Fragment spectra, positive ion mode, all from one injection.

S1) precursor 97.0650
Dominant (above 70% of base peak): [97.0650 [C6H9O+ precursor]]
Minor (10-30%): [69.0703 [C5H9+ (loss of CO)] / 79.0545 [C6H7+ (loss of H2O)]]
Trace (below 10%): [55.0184 [C3H3O+ (loss of C3H6)] / 55.0548 [C4H7+ (loss of C2H2O)] / 57.0705 / 67.0546 [C5H7+ (loss of CH2O)] / 69.0452 / 70.0290 / 80.0132]
Composition C6H9O+; not identified further. (p = 1.00). RT = 184 s

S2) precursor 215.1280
Dominant (above 70% of base peak): [97.0650 [C6H9O+]]
Major (30-70%): [99.0441 [C5H7O2+] / 123.0807 / 139.0757 [C8H11O2+ (loss of C3H8O2)]]
Minor (10-30%): [79.0546 [C6H7+] / 95.0857 [C7H11+] / 101.0599 [C5H9O2+] / 181.1223]
Trace (below 10%): [57.0340 [C3H5O+] / 69.0702 [C5H9+] / 109.1012 [C8H13+] / 121.1012 [C9H13+ (loss of C2H6O4)] / 137.0965 [C9H13O+ (loss of C2H6O3)] / 199.0961 [C10H15O4+ (loss of CH4)]]
C11H19O4+; most likely C11H18O4 as [M+H]+. No structure assigned. (p = 0.94). RT = 184 s

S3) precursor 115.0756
Dominant (above 70% of base peak): [97.0650 [C6H9O+ (loss of H2O)]]
Major (30-70%): [57.0341 [C3H5O+ (loss of C3H6O)]]
Minor (10-30%): [55.0548 [C4H7+ (loss of C2H4O2)] / 69.0703 [C5H9+ (loss of CH2O2)] / 72.0811 / 75.0444 [C3H7O2+ (loss of C3H4)] / 115.0757 [C6H11O2+ precursor]]
Trace (below 10%): [59.0496 [C3H7O+ (loss of C3H4O)] / 67.0548 / 71.0295 / 73.0651 [C4H9O+ (loss of C2H2O)] / 79.0546 [C6H7+ (loss of 2 H2O)] / 80.0345]
Composition C6H11O2+; not identified further. (p = 1.00). RT = 184 s

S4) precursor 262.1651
Dominant (above 70% of base peak): [99.0807 [C6H11O+]]
Major (30-70%): [109.0651 [C7H9O+] / 113.0600 [C6H9O2+] / 127.0758 [C7H11O2+] / 169.0863 [C9H13O3+ (loss of C3H11NO2)]]
Minor (10-30%): [57.0341 [C3H5O+] / 97.0649 [C6H9O+] / 101.0599 [C5H9O2+] / 111.0805 [C7H11O+] / 121.1015 [C9H13+] / 123.0807 / 167.1072 [C10H15O2+ (loss of C2H9NO3)] / 181.1230 [C11H17O2+ (loss of CH7NO3)] / 209.1174 [C12H17O3+ (loss of 2 H2O + NH3)]]
Composition C12H24NO5+; not identified further. (p = 0.99). RT = 185 s

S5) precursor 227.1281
Dominant (above 70% of base peak): [123.0807]
Major (30-70%): [109.0652 [C7H9O+] / 121.1016 [C9H13+] / 149.0964 [C10H13O+ (loss of C2H6O3)] / 169.0862 [C9H13O3+ (loss of C3H6O)]]
Minor (10-30%): [72.0811 / 113.0596 [C6H9O2+] / 135.0808 [C9H11O+ (loss of C3H8O3)] / 163.1115 [C11H15O+ (loss of CH2O2 + H2O)] / 191.1075 [C12H15O2+ (loss of 2 H2O)]]
Trace (below 10%): [141.0917 [C8H13O2+ (loss of C4H6O2)] / 145.1018 [C11H13+ (loss of CH6O4)] / 167.1066 [C10H15O2+ (loss of C2H4O2)] / 181.1220 [C11H17O2+ (loss of CH2O2)]]
Composition C12H19O4+; not identified further. (p = 1.00). RT = 185 s

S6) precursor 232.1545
Dominant (above 70% of base peak): [97.0650 [C6H9O+]]
Major (30-70%): [99.0443 [C5H7O2+]]
Minor (10-30%): [95.0857 [C7H11+] / 101.0598 [C5H9O2+] / 123.0807]
Trace (below 10%): [57.0340 [C3H5O+] / 59.0496 [C3H7O+] / 69.0704 [C5H9+] / 79.0545 [C6H7+] / 109.1015 [C8H13+] / 115.0755 [C6H11O2+] / 137.0968 [C9H13O+ (loss of C2H9NO3)] / 157.0861 [C8H13O3+ (loss of C3H9NO)] / 179.1075 [C11H15O2+ (loss of 2 H2O + NH3)]]
Composition C11H22NO4+; not identified further. (p = 1.00). RT = 185 s

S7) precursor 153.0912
Dominant (above 70% of base peak): [95.0857 [C7H11+ (loss of C2H2O2)] / 109.1015 [C8H13+ (loss of CO2)]]
Major (30-70%): [97.0650 [C6H9O+ (loss of C3H4O)] / 98.9844 / 137.0964]
Minor (10-30%): [67.0547 [C5H7+ (loss of C4H6O2)] / 81.0702 [C6H9+ (loss of C3H4O2)] / 95.0494 [C6H7O+ (loss of C3H6O)] / 109.0650 [C7H9O+ (loss of C2H4O)] / 113.0963 / 123.0807]
Trace (below 10%): [69.0703 [C5H9+ (loss of C4H4O2)] / 99.0446 [C5H7O2+ (loss of C4H6)] / 113.9638]
Composition C9H13O2+; not identified further. (p = 1.00). RT = 185 s

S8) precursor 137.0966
Dominant (above 70% of base peak): [137.0966 [C9H13O+ precursor]]
Major (30-70%): [95.0856 [C7H11+ (loss of C2H2O)]]
Minor (10-30%): [67.0547 [C5H7+ (loss of C4H6O)] / 81.0702 [C6H9+ (loss of C3H4O)] / 109.1016 [C8H13+ (loss of CO)]]
Trace (below 10%): [91.0544 [C7H7+ (loss of C2H6O)] / 91.8902 / 109.0651 [C7H9O+ (loss of C2H4)] / 116.0964 / 122.0736 [C8H10O+•]]
Composition C9H13O+; not identified further. (p = 1.00). RT = 185 s.
Ranked candidates for C9H12O [M+H]+: 0.05 4-Ethyl-2-methylphenol, CCc1ccc(O)c(C)c1; 0.04 2-Ethyl-6-methylphenol, CCc1cccc(C)c1O; 0.04 Cc1ccc(C(C)O)cc1; 0.03 2-Ethyl-4-methylphenol, CCc1cc(C)ccc1O; 0.84 something else

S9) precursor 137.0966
Dominant (above 70% of base peak): [97.0649 [C6H9O+ (loss of C3H4)] / 121.1015]
Major (30-70%): [93.0699 [C7H9+ (loss of C2H4O)] / 95.0856 [C7H11+ (loss of C2H2O)]]
Minor (10-30%): [79.0546 [C6H7+ (loss of C3H6O)] / 81.0702 [C6H9+ (loss of C3H4O)] / 96.0889 / 111.0808 [C7H11O+ (loss of C2H2)]]
Trace (below 10%): [55.0547 [C4H7+ (loss of C5H6O)] / 67.0545 [C5H7+ (loss of C4H6O)] / 69.0339 [C4H5O+ (loss of C5H8)] / 96.0446 / 105.0694 [C8H9+ (loss of CH4O)] / 113.9639]
Composition C9H13O+; not identified further. (p = 1.00). RT = 186 s

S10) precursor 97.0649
Dominant (above 70% of base peak): [71.0495 [C4H7O+ (loss of C2H2)]]
Major (30-70%): [57.0338 [C3H5O+ (loss of C3H4)] / 81.0701 / 87.0043]
Minor (10-30%): [54.9538 / 57.9294]
Composition C6H9O+; not identified further. (p = 0.95). RT = 186 s

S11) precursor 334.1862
Dominant (above 70% of base peak): [97.0650 [C6H9O+] / 115.0756 [C6H11O2+]]
Major (30-70%): [85.0287 [C4H5O2+] / 99.0443 [C5H7O2+] / 101.0600 [C5H9O2+] / 109.0652 [C7H9O+] / 123.0806]
Minor (10-30%): [59.0497 [C3H7O+] / 95.0857 [C7H11+] / 111.0443 [C6H7O2+] / 111.0808 [C7H11O+] / 113.0601 [C6H9O2+] / 125.0599 [C7H9O2+] / 169.0868 [C9H13O3+]]
Composition C15H28NO7+; not identified further. (p = 0.97). RT = 186 s

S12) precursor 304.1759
Dominant (above 70% of base peak): [169.0862 [C9H13O3+]]
Major (30-70%): [97.0651 [C6H9O+] / 101.0600 [C5H9O2+] / 109.0651 [C7H9O+] / 111.0810 [C7H11O+] / 123.0806 / 127.0757 [C7H11O2+]]
Minor (10-30%): [99.0443 [C5H7O2+] / 113.0598 [C6H9O2+] / 121.1015 [C9H13+] / 125.0598 [C7H9O2+] / 125.0965 [C8H13O+] / 167.1071 [C10H15O2+] / 209.1179 [C12H17O3+ (loss of C2H9NO3)]]
Composition C14H26NO6+; not identified further. (p = 1.00). RT = 186 s

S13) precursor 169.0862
Dominant (above 70% of base peak): [111.0807 [C7H11O+ (loss of C2H2O2)]]
Major (30-70%): [100.1122 / 125.0965 [C8H13O+ (loss of CO2)]]
Minor (10-30%): [55.0549 [C4H7+] / 69.0703 [C5H9+] / 83.0858 [C6H11+ (loss of C3H2O3)] / 93.0701 [C7H9+ (loss of C2H4O3)] / 107.0859 [C8H11+ (loss of CH2O3)] / 110.0685 / 113.0600 [C6H9O2+ (loss of C3H4O)] / 153.0915]
Trace (below 10%): [81.0701 [C6H9+ (loss of C3H4O3)] / 97.0649 [C6H9O+ (loss of C3H4O2)] / 109.0651 [C7H9O+ (loss of C2H4O2)]]
Composition C9H13O3+; not identified further. (p = 1.00). RT = 186 s

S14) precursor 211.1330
Dominant (above 70% of base peak): [149.0602 [C9H9O2+ (loss of C3H10O)]]
Major (30-70%): [105.0338 [C7H5O+] / 151.1123 [C10H15O+ (loss of C2H4O2)]]
Minor (10-30%): [97.0651 [C6H9O+] / 107.0859 [C8H11+] / 109.0652 [C7H9O+] / 111.0805 [C7H11O+] / 123.0809 / 135.0809 [C9H11O+ (loss of C3H8O2)] / 137.0965 [C9H13O+ (loss of C3H6O2)] / 151.0755 [C9H11O2+ (loss of C3H8O)] / 153.0548 [C8H9O3+ (loss of C4H10)] / 153.0913 [C9H13O2+ (loss of C3H6O)] / 193.1232 [C12H17O2+ (loss of H2O)]]
Composition C12H19O3+; not identified further. (p = 1.00). RT = 186 s

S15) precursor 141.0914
Dominant (above 70% of base peak): [85.0286 [C4H5O2+ (loss of C4H8)]]
Major (30-70%): [95.0856 [C7H11+ (loss of CH2O2)] / 113.9640 / 123.0807 / 141.0915 [C8H13O2+ precursor]]
Minor (10-30%): [72.9374 / 83.0493 [C5H7O+ (loss of C3H6O)] / 99.0441 [C5H7O2+ (loss of C3H6)] / 99.0809 [C6H11O+ (loss of C2H2O)]]
Trace (below 10%): [56.9427 / 67.0546 [C5H7+ (loss of C3H6O2)]]
Composition C8H13O2+; not identified further. (p = 1.00). RT = 187 s

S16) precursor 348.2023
Dominant (above 70% of base peak): [169.0863 [C9H13O3+]]
Major (30-70%): [97.0650 [C6H9O+] / 99.0444 [C5H7O2+] / 101.0601 [C5H9O2+] / 109.0648 [C7H9O+] / 123.0809]
Minor (10-30%): [70.0655 / 95.0857 [C7H11+] / 111.0806 [C7H11O+] / 113.0600 [C6H9O2+] / 115.0754 [C6H11O2+] / 127.0754 [C7H11O2+] / 157.0861 [C8H13O3+] / 165.0915 [C10H13O2+]]
Composition C16H30NO7+; not identified further. (p = 0.98). RT = 187 s

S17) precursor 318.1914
Dominant (above 70% of base peak): [97.0650 [C6H9O+]]
Major (30-70%): [113.0599 [C6H9O2+] / 115.0756 [C6H11O2+] / 125.0601 [C7H9O2+]]
Minor (10-30%): [95.0856 [C7H11+] / 99.0440 [C5H7O2+] / 101.0598 [C5H9O2+] / 109.0654 [C7H9O+] / 123.0806 / 127.0758 [C7H11O2+] / 137.0966 [C9H13O+] / 143.0706 [C7H11O3+] / 169.0860 [C9H13O3+] / 183.1024 [C10H15O3+]]
Composition C15H28NO6+; not identified further. (p = 0.99). RT = 187 s

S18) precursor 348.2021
Dominant (above 70% of base peak): [97.0649 [C6H9O+]]
Major (30-70%): [99.0442 [C5H7O2+] / 101.0601 [C5H9O2+] / 109.0652 [C7H9O+] / 111.0805 [C7H11O+] / 115.0756 [C6H11O2+] / 123.0810]
Minor (10-30%): [59.0496 [C3H7O+] / 95.0856 [C7H11+] / 113.0599 [C6H9O2+] / 125.0601 [C7H9O2+] / 131.0708 [C6H11O3+] / 169.0861 [C9H13O3+] / 171.1022 [C9H15O3+]]
Composition C16H30NO7+; not identified further. (p = 0.93). RT = 187 s

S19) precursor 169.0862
Dominant (above 70% of base peak): [109.0651 [C7H9O+ (loss of C2H4O2)]]
Major (30-70%): [81.0702 [C6H9+ (loss of C3H4O3)] / 123.0807]
Minor (10-30%): [111.0442 [C6H7O2+ (loss of C3H6O)] / 127.0760 [C7H11O2+ (loss of C2H2O)] / 169.0860 [C9H13O3+ precursor]]
Trace (below 10%): [79.0545 [C6H7+ (loss of C3H6O3)] / 109.1018 / 124.0845 / 141.0914 [C8H13O2+ (loss of CO)] / 151.0752 [C9H11O2+ (loss of H2O)]]
Composition C9H13O3+; not identified further. (p = 1.00). RT = 188 s

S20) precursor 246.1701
Dominant (above 70% of base peak): [109.0651 [C7H9O+] / 169.0862 [C9H13O3+ (loss of C3H11NO)]]
Major (30-70%): [193.1230 [C12H17O2+ (loss of 2 H2O + NH3)]]
Minor (10-30%): [81.0702 [C6H9+] / 101.0599 [C5H9O2+] / 107.0859 [C8H11+] / 123.0808 / 123.1170 [C9H15+] / 127.0754 [C7H11O2+] / 135.0811 [C9H11O+] / 147.1176 [C11H15+ (loss of CH9NO4)] / 151.1122 [C10H15O+ (loss of C2H9NO3)] / 175.1119 [C12H15O+ (loss of H9NO3)] / 211.1328 [C12H19O3+ (loss of H2O + NH3)]]
Composition C12H24NO4+; not identified further. (p = 1.00). RT = 188 s

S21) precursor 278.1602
Dominant (above 70% of base peak): [97.0650 [C6H9O+] / 115.0757 [C6H11O2+]]
Major (30-70%): [125.0601 [C7H9O2+]]
Minor (10-30%): [57.0340 [C3H5O+] / 101.0599 [C5H9O2+] / 113.0599 [C6H9O2+] / 123.0808]
Trace (below 10%): [55.0548 [C4H7+] / 59.0496 [C3H7O+] / 69.0703 [C5H9+] / 109.0648 [C7H9O+] / 137.0963 [C9H13O+] / 165.0911 [C10H13O2+] / 169.0865 [C9H13O3+]]
C12H24NO6+; most likely C12H20O6 as [M+NH4]+. No structure assigned. (p = 0.91). RT = 188 s

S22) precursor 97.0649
Dominant (above 70% of base peak): [97.0650 [C6H9O+ precursor]]
Minor (10-30%): [69.0703 [C5H9+ (loss of CO)] / 79.0546 [C6H7+ (loss of H2O)]]
Trace (below 10%): [55.0184 [C3H3O+ (loss of C3H6)] / 55.0548 [C4H7+ (loss of C2H2O)] / 60.0880 / 63.9677 / 67.0545 [C5H7+ (loss of CH2O)] / 76.9986]
Composition C6H9O+; not identified further. (p = 1.00). RT = 189 s

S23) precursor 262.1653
Dominant (above 70% of base peak): [99.0806 [C6H11O+] / 169.0865 [C9H13O3+ (loss of C3H11NO2)]]
Major (30-70%): [101.0600 [C5H9O2+] / 109.0651 [C7H9O+] / 113.0598 [C6H9O2+] / 127.0757 [C7H11O2+]]
Minor (10-30%): [57.0340 [C3H5O+] / 97.0650 [C6H9O+] / 111.0808 [C7H11O+] / 121.1012 [C9H13+] / 123.0808 / 167.1074 [C10H15O2+ (loss of C2H9NO3)] / 181.1224 [C11H17O2+ (loss of CH7NO3)] / 227.1279 [C12H19O4+ (loss of H2O + NH3)]]
C12H24NO5+; most likely C12H20O5 as [M+NH4]+. No structure assigned. (p = 0.96). RT = 190 s

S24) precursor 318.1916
Dominant (above 70% of base peak): [97.0650 [C6H9O+]]
Major (30-70%): [101.0600 [C5H9O2+] / 115.0758 [C6H11O2+] / 123.0810 / 125.0600 [C7H9O2+]]
Minor (10-30%): [95.0856 [C7H11+] / 99.0442 [C5H7O2+] / 109.0651 [C7H9O+] / 111.0441 [C6H7O2+] / 113.0600 [C6H9O2+] / 127.0756 [C7H11O2+] / 143.0708 [C7H11O3+] / 169.0862 [C9H13O3+] / 183.1023 [C10H15O3+]]
Composition C15H28NO6+; not identified further. (p = 0.98). RT = 190 s

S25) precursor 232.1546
Dominant (above 70% of base peak): [97.0650 [C6H9O+]]
Major (30-70%): [99.0442 [C5H7O2+]]
Minor (10-30%): [95.0858 [C7H11+] / 101.0599 [C5H9O2+] / 115.0753 [C6H11O2+] / 123.0807]
Trace (below 10%): [55.0547 [C4H7+] / 57.0339 [C3H5O+] / 59.0497 [C3H7O+] / 69.0704 [C5H9+] / 79.0545 [C6H7+] / 109.1015 [C8H13+] / 111.0806 [C7H11O+] / 137.0967 [C9H13O+ (loss of C2H9NO3)]]
Composition C11H22NO4+; not identified further. (p = 1.00). RT = 191 s

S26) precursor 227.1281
Dominant (above 70% of base peak): [109.0651 [C7H9O+] / 123.0808]
Major (30-70%): [121.1019 [C9H13+] / 149.0966 [C10H13O+ (loss of C2H6O3)] / 163.1119 [C11H15O+ (loss of CH2O2 + H2O)] / 169.0862 [C9H13O3+ (loss of C3H6O)]]
Minor (10-30%): [107.0857 [C8H11+] / 111.0444 [C6H7O2+] / 113.0598 [C6H9O2+] / 135.0807 [C9H11O+ (loss of C3H8O3)] / 151.0754 [C9H11O2+ (loss of C3H8O2)] / 167.1071 [C10H15O2+ (loss of C2H4O2)] / 191.1067 [C12H15O2+ (loss of 2 H2O)] / 209.1174 [C12H17O3+ (loss of H2O)]]
Composition C12H19O4+; not identified further. (p = 1.00). RT = 191 s

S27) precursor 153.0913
Dominant (above 70% of base peak): [153.0914 [C9H13O2+ precursor]]
Major (30-70%): [111.0806 [C7H11O+ (loss of C2H2O)]]
Minor (10-30%): [93.0701 [C7H9+ (loss of C2H4O2)] / 95.0493 [C6H7O+ (loss of C3H6O)] / 107.0858 [C8H11+ (loss of CH2O2)] / 130.0173]
Trace (below 10%): [58.0657 / 59.0735 / 83.0491 [C5H7O+ (loss of C4H6O)] / 102.0223 / 112.0064 / 124.0760 / 125.0959 [C8H13O+ (loss of CO)] / 135.0817 [C9H11O+ (loss of H2O)]]
Composition C9H13O2+; not identified further. (p = 0.99). RT = 191 s

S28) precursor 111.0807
Dominant (above 70% of base peak): [111.0807 [C7H11O+ precursor]]
Minor (10-30%): [55.0547 [C4H7+ (loss of C3H4O)] / 93.0701 [C7H9+ (loss of H2O)]]
Trace (below 10%): [55.0184 [C3H3O+ (loss of C4H8)] / 57.0339 [C3H5O+ (loss of C4H6)] / 68.9823 / 69.0702 [C5H9+ (loss of C2H2O)] / 69.1027 / 83.0856 [C6H11+ (loss of CO)] / 86.9930 / 88.0042 / 97.0080 / 100.0245 / 105.0034]
Composition C7H11O+; not identified further. (p = 1.00). RT = 191 s

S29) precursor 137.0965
Dominant (above 70% of base peak): [137.0965 [C9H13O+ precursor]]
Major (30-70%): [95.0857 [C7H11+ (loss of C2H2O)]]
Minor (10-30%): [67.0546 [C5H7+ (loss of C4H6O)] / 81.0703 [C6H9+ (loss of C3H4O)] / 109.1014 [C8H13+ (loss of CO)]]
Trace (below 10%): [91.0542 [C7H7+ (loss of C2H6O)] / 101.0608 / 109.0651 [C7H9O+ (loss of C2H4)] / 122.0732 [C8H10O+•]]
Composition C9H13O+; not identified further. (p = 1.00). RT = 191 s.
Ranked candidates for C9H12O [M+H]+: 0.05 4-Ethyl-2-methylphenol, CCc1ccc(O)c(C)c1; 0.04 2-Ethyl-6-methylphenol, CCc1cccc(C)c1O; 0.04 Cc1ccc(C(C)O)cc1; 0.03 2-Ethyl-4-methylphenol, CCc1cc(C)ccc1O; 0.84 something else

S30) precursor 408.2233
Dominant (above 70% of base peak): [97.0650 [C6H9O+]]
Major (30-70%): [99.0441 [C5H7O2+] / 101.0599 [C5H9O2+] / 109.0652 [C7H9O+] / 113.0599 [C6H9O2+] / 115.0757 [C6H11O2+] / 123.0807 / 131.0705 [C6H11O3+]]
Minor (10-30%): [59.0497 [C3H7O+] / 71.0496 [C4H7O+] / 85.0650 [C5H9O+] / 95.0854 [C7H11+] / 111.0808 [C7H11O+] / 169.0862 [C9H13O3+]]
C18H34NO9+; most likely C18H30O9 as [M+NH4]+. No structure assigned. (p = 0.97). RT = 192 s

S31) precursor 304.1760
Dominant (above 70% of base peak): [169.0863 [C9H13O3+]]
Major (30-70%): [97.0651 [C6H9O+] / 109.0652 [C7H9O+] / 123.0808]
Minor (10-30%): [99.0444 [C5H7O2+] / 101.0601 [C5H9O2+] / 111.0442 [C6H7O2+] / 111.0808 [C7H11O+] / 113.0601 [C6H9O2+] / 115.0756 [C6H11O2+] / 125.0602 [C7H9O2+] / 125.0965 [C8H13O+] / 127.0758 [C7H11O2+] / 167.1072 [C10H15O2+]]
C14H26NO6+; most likely C14H22O6 as [M+NH4]+. No structure assigned. (p = 0.97). RT = 192 s

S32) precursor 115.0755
Dominant (above 70% of base peak): [97.0650 [C6H9O+ (loss of H2O)]]
Major (30-70%): [57.0341 [C3H5O+ (loss of C3H6O)] / 115.0756 [C6H11O2+ precursor]]
Minor (10-30%): [55.0548 [C4H7+ (loss of C2H4O2)] / 69.0703 [C5H9+ (loss of CH2O2)] / 72.0814]
Trace (below 10%): [59.0496 [C3H7O+ (loss of C3H4O)] / 71.0296 / 73.0651 [C4H9O+ (loss of C2H2O)] / 75.0443 [C3H7O2+ (loss of C3H4)] / 78.1021 / 79.0542 [C6H7+ (loss of 2 H2O)] / 86.0603 / 91.8931]
Composition C6H11O2+; not identified further. (p = 1.00). RT = 192 s

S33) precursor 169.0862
Dominant (above 70% of base peak): [109.0651 [C7H9O+ (loss of C2H4O2)]]
Major (30-70%): [81.0702 [C6H9+ (loss of C3H4O3)] / 123.0807]
Minor (10-30%): [111.0443 [C6H7O2+ (loss of C3H6O)] / 127.0758 [C7H11O2+ (loss of C2H2O)] / 169.0859 [C9H13O3+ precursor]]
Trace (below 10%): [79.0549 [C6H7+ (loss of C3H6O3)] / 91.8916 / 99.0809 / 110.0686 / 141.0923 / 151.0752]
Composition C9H13O3+; not identified further. (p = 1.00). RT = 193 s

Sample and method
Species: Homo sapiens
Mass spectrometer: Q Exactive
Material: tooth crown (enamel and dentin)
Treatment: peroxymonosulfate bleaching
Method: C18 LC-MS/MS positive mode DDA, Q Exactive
Study: phase 3 300 human teeth samples
